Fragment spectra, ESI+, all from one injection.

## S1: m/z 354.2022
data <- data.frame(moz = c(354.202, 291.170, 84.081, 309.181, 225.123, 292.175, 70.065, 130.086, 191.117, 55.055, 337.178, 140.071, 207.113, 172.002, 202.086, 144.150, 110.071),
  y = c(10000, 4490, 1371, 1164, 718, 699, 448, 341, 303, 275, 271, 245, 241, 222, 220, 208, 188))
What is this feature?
Ion formula probably C17H28N3O5+. Estimated probability 0.64. Retention 0.5 min.
Peak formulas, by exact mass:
- 55.055 C4H7+
- 70.065 C4H8N+
- 84.081 C5H10N+
- 110.071 C5H8N3+
- 130.086 C6H12NO2+
- 140.071 C7H10NO2+
- 144.150 C7H18N3+
- 191.117 C11H15N2O+
- 207.113 C11H15N2O2+
- 225.123 C11H17N2O3+
- 291.170 C16H23N2O3+
- 309.181 C16H25N2O4+
- 354.202 precursor

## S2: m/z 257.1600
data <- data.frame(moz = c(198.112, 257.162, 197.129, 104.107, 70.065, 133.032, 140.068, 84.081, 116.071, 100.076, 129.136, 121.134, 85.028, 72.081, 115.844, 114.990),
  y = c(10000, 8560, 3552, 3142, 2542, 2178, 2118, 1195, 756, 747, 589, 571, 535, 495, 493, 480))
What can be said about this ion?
Ion C11H21N4O3+, likely [M+H]+ of C11H20N4O3; structure open. Estimated probability 0.94. Retention 0.6 min.
Peak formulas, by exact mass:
- 70.065 C4H8N+
- 72.081 C4H10N+
- 84.081 C5H10N+
- 85.028 C4H5O2+
- 100.076 C5H10NO+
- 104.107 C5H14NO+
- 116.071 C5H10NO2+
- 140.068 C5H8N4O+•
- 197.129 C10H17N2O2+
- 198.112 C10H16NO3+
- 257.162 precursor
Structure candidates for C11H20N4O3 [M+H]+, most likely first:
- N=C(N)NCCCCC(=O)N1CCCC1C(=O)O (in silico) 0.16
- something else 0.84

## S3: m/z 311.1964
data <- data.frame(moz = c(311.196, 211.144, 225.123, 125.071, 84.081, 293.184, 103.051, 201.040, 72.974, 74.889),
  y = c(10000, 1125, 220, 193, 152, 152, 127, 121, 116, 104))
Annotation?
Ion formula probably C16H27N2O4+. Estimated probability 0.60. Retention 2.4 min.
Peak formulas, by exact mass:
- 84.081 C5H10N+
- 103.051 C3H7N2O2+
- 125.071 C6H9N2O+
- 211.144 C11H19N2O2+
- 225.123 C11H17N2O3+
- 311.196 precursor

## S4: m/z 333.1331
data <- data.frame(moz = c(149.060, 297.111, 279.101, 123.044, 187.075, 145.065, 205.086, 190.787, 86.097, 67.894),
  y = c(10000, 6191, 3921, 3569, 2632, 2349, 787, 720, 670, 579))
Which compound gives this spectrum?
The ion is C18H21O6+. Estimated probability 1.00. Retention 2.7 min.
Peak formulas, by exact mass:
- 123.044 C7H7O2+
- 145.065 C10H9O+
- 149.060 C9H9O2+
- 187.075 C12H11O2+
- 205.086 C12H13O3+
- 279.101 C18H15O3+
- 297.111 C18H17O4+

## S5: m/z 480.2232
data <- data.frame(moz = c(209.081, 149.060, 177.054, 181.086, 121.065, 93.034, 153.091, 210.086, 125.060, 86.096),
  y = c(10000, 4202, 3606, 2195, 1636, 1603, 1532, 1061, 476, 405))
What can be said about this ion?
Ion C24H34NO9+, likely [M+NH4]+ of C24H30O9; structure open. Estimated probability 0.96. Retention 2.9 min.
Peak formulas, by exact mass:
- 93.034 C6H5O+
- 121.065 C8H9O+
- 125.060 C7H9O2+
- 149.060 C9H9O2+
- 153.091 C9H13O2+
- 177.054 C10H9O3+
- 181.086 C10H13O3+
- 209.081 C11H13O4+

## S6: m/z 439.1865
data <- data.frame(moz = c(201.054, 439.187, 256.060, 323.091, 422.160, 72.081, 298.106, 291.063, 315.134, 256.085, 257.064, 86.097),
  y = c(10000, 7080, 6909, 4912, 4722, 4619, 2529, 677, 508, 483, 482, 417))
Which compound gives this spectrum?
Ion formula probably C24H27N2O6+. Estimated probability 0.88. Retention 3.0 min.
Peak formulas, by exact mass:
- 72.081 C4H10N+
- 86.097 C5H12N+
- 201.054 C12H9O3+
- 256.060 C14H10NO4+
- 298.106 C17H16NO4+
- 315.134 C17H19N2O4+
- 323.091 C19H15O5+
- 422.160 C24H24NO6+
- 439.187 precursor

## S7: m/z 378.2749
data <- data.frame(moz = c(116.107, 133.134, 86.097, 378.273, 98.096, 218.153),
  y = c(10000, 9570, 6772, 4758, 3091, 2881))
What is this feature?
Ion C21H36N3O3+, likely [M+H]+ of C21H35N3O3; structure open. Estimated probability 0.98. Retention 3.4 min.
Peak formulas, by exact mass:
- 86.097 C5H12N+
- 98.096 C6H12N+
- 116.107 C6H14NO+
- 133.134 C6H17N2O+
- 218.153 C14H20NO+
- 378.273 precursor

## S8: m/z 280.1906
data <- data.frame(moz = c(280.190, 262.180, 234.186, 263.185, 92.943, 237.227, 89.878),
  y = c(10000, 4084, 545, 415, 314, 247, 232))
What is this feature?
The ion is C16H26NO3+. Estimated probability 0.98. Retention 3.5 min.
Peak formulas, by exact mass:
- 234.186 C15H24NO+
- 262.180 C16H24NO2+
- 280.190 precursor
Structure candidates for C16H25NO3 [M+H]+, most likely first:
- CC1CC2CC(=O)C3CCC[N+]4([O-])CCCC2(O)C34C1 0.14
- CC(C)C1C2C(=O)OC1C1(O)N(C)CC3CCC2C31C 0.06
- CC1C[N+]2([O-])CCCC23CCC2CCC(=O)CC23C1O 0.05
- something else 0.75

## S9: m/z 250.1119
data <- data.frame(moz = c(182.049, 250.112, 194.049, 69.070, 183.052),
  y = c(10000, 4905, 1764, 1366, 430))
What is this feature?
The ion is C11H16N5S+. Estimated probability 1.00. Retention 4.2 min.
Peak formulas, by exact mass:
- 69.070 C5H9+
- 182.049 C6H8N5S+
- 194.049 C7H8N5S+
- 250.112 precursor

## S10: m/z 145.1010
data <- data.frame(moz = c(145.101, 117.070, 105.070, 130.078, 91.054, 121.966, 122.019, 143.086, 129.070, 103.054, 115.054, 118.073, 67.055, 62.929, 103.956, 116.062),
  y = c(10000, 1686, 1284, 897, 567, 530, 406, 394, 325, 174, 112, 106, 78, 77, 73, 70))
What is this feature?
The ion is C11H13+. Estimated probability 1.00. Retention 4.5 min.
Peak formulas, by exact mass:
- 67.055 C5H7+
- 91.054 C7H7+
- 103.054 C8H7+
- 105.070 C8H9+
- 115.054 C9H7+
- 117.070 C9H9+
- 129.070 C10H9+
- 130.078 C10H10+•
- 145.101 precursor

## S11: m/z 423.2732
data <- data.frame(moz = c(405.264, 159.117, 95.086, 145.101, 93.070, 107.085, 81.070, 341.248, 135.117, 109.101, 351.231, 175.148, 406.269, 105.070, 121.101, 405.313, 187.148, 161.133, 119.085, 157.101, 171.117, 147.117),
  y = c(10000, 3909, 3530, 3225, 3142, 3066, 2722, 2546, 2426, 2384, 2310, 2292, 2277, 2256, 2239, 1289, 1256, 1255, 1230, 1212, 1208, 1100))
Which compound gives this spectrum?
The ion is C24H39O6+. Estimated probability 0.97. Retention 4.9 min.
Peak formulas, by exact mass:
- 81.070 C6H9+
- 93.070 C7H9+
- 95.086 C7H11+
- 105.070 C8H9+
- 107.085 C8H11+
- 109.101 C8H13+
- 119.085 C9H11+
- 121.101 C9H13+
- 135.117 C10H15+
- 145.101 C11H13+
- 147.117 C11H15+
- 157.101 C12H13+
- 159.117 C12H15+
- 161.133 C12H17+
- 171.117 C13H15+
- 175.148 C13H19+
- 187.148 C14H19+
- 341.248 C23H33O2+
- 351.231 C24H31O2+
- 405.264 C24H37O5+

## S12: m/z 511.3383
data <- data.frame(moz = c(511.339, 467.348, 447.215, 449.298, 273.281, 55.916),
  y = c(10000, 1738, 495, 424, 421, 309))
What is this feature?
Ion C30H48NaO5+, likely [M+Na]+ of C30H48O5; structure open. Class: Prenol lipids. Estimated probability 0.91. Retention 5.1 min.
Peak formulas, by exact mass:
- 467.348 C29H48NaO3+
- 511.339 precursor
Structure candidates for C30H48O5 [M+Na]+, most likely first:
- euscaphic acid, CC1CCC2(C(=O)O)CCC3(C)C(=CCC4C5(C)CC(O)C(O)C(C)(C)C5CCC43C)C2C1(C)O 0.26
- Asiatic Acid, CC1CCC2(C(=O)O)CCC3(C)C(=CCC4C5(C)CC(O)C(O)C(C)(CO)C5CCC43C)C2C1C 0.22
- bayogenin, CC1(C)CCC2(C(=O)O)CCC3(C)C(=CCC4C5(C)CC(O)C(O)C(C)(CO)C5CCC43C)C2C1 0.06
- arjunic acid, CC1(C)CCC2(C(=O)O)CCC3(C)C(=CCC4C5(C)CC(O)C(O)C(C)(C)C5CCC43C)C2C1O 0.05
- something else 0.41

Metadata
Source: Rattus norvegicus
Mass spectrometer: Q Exactive
Material: cecum
Setting: site MI
Method: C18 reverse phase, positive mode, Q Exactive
Extract: 50% MeOH
Study: CMI - SEED - Cecum Metabolomics
Tags: rat, cecum, SEED, CMI
MassIVE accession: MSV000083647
